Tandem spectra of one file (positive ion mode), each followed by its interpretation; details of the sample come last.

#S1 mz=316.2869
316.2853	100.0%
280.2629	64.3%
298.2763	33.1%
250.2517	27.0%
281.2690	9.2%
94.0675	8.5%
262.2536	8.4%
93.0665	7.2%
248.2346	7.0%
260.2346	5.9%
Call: Main product ions: 298.2763 C18H36NO2+, 280.2629 C18H34NO+, 262.2536 C18H32N+, 250.2517 C17H32N+. Ion C18H38NO3+, likely [M+H]+ of C18H37NO3; structure open. Eluted at 227 s.
Possible structures for C18H37NO3 [M+H]+ (probability): 2-(hydroxymethyl)-5-tridecylpyrrolidine-3,4-diol, CCCCCCCCCCCCCC1NC(CO)C(O)C1O (30%); CCCCCCCCCCCCC1CC(O)C(O)C(CO)N1 (in silico) (4%); 2-tridecylpiperidine-3,4,5-triol, CCCCCCCCCCCCCC1NCC(O)C(O)C1O (4%); something else (62%)

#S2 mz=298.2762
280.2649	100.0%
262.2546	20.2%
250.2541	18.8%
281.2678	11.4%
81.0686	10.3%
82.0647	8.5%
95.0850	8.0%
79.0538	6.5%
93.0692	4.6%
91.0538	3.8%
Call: Composition C18H36NO2+; not identified further. Possibly an in-source product of S1. Eluted at 228 s.

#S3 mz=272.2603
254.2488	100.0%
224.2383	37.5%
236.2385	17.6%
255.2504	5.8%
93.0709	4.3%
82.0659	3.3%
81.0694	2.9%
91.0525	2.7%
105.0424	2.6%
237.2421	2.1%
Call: Main product ions: 254.2488 C16H32NO+, 236.2385 C16H30N+, 224.2383 C15H30N+, 93.0709 C7H9+. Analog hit: SPB 18:1;O2 | [M+H]+ | delta -28.0313 | -C2H4. Formula C16H33NO2, [M+H]+. Probably C2H4 fewer (chain two carbons shorter); the site is not known. The formula is firmer than the structure. Eluted at 228 s.

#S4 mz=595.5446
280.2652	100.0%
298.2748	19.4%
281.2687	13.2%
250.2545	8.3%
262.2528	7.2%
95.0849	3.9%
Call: Fragments: 298.2748 C18H36NO2+, 280.2652 C18H34NO+, 250.2545 C17H32N+. Composition C36H71N2O4+; not identified further. Eluted at 231 s.

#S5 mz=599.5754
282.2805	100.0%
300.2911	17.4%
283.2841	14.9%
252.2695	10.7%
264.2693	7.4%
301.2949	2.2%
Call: Composition C36H75N2O4+; not identified further. Eluted at 234 s.

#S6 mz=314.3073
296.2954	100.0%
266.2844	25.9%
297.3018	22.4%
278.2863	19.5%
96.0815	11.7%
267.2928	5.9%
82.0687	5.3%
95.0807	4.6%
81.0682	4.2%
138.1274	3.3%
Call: Ion C19H40NO2+, likely [M+H]+ of C19H39NO2; structure open. Eluted at 269 s.

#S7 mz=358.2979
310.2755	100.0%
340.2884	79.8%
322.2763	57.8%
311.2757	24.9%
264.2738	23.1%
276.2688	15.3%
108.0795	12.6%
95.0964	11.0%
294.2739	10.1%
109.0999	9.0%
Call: Main product ions: 322.2763 C20H36NO2+, 310.2755 C19H36NO2+, 276.2688 C19H34N+. Composition C20H40NO4+; not identified further. Eluted at 278 s.

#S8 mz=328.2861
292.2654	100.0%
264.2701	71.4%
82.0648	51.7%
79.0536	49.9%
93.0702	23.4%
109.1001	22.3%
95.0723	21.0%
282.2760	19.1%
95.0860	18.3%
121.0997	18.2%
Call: Ion C19H38NO3+, likely [M+H]+ of C19H37NO3; structure open. Eluted at 321 s.
Possible structures for C19H37NO3 [M+H]+ (probability): N-methylsphingosine, CCCCCCCCCCCCCC=CC(O)C(CO)NC=O (45%); [(E,2S,3R)-2-amino-1-hydroxyoctadec-4-en-3-yl] formate, CCCCCCCCCCCCCC=CC(OC=O)C(N)CO (9%); 2-[(1S)-1-amino-2-hydroxyethyl]-2-hydroxyheptadec-3-enal, CCCCCCCCCCCCCC=CC(O)(C=O)C(N)CO (8%); something else (38%)

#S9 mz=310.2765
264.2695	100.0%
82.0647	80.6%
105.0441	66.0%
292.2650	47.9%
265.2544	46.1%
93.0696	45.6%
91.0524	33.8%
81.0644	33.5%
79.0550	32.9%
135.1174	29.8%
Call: Composition C19H36NO2+; not identified further. Eluted at 322 s.

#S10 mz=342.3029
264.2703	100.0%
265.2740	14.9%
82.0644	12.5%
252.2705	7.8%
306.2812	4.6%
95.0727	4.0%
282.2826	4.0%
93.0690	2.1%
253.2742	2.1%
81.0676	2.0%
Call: Level 3: C20H39NO3 | [M+H]+ | Cer 18:1;O2/2:0 or isomer. Eluted at 324 s.

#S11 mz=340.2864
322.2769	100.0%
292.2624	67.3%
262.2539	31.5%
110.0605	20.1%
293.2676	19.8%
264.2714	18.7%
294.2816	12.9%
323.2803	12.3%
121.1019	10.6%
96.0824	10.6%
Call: Composition C20H38NO3+; not identified further. Eluted at 328 s.

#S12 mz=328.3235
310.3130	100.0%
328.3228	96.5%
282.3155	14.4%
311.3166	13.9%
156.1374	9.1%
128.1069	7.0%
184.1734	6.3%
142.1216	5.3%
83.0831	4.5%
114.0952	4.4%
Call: Ion C20H42NO2+, likely [M+H]+ of C20H41NO2; structure open. Eluted at 401 s.
Possible structures for C20H41NO2 [M+H]+ (probability): 6-(tetradecylamino)hexanoic acid, CCCCCCCCCCCCCCNCCCCCC(=O)O (37%); something else (63%)

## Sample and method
Acquired on: Maxis II HD
Preparation in this study: Commercial lipid standards diluted in solvent, 5 uL injected, positive ion mode on a Maxis II HD qTOF.
This injection: run type: standard; method: positive mode, Maxis II HD qTOF
Project: Lipid standards and lipid mixtures
MassIVE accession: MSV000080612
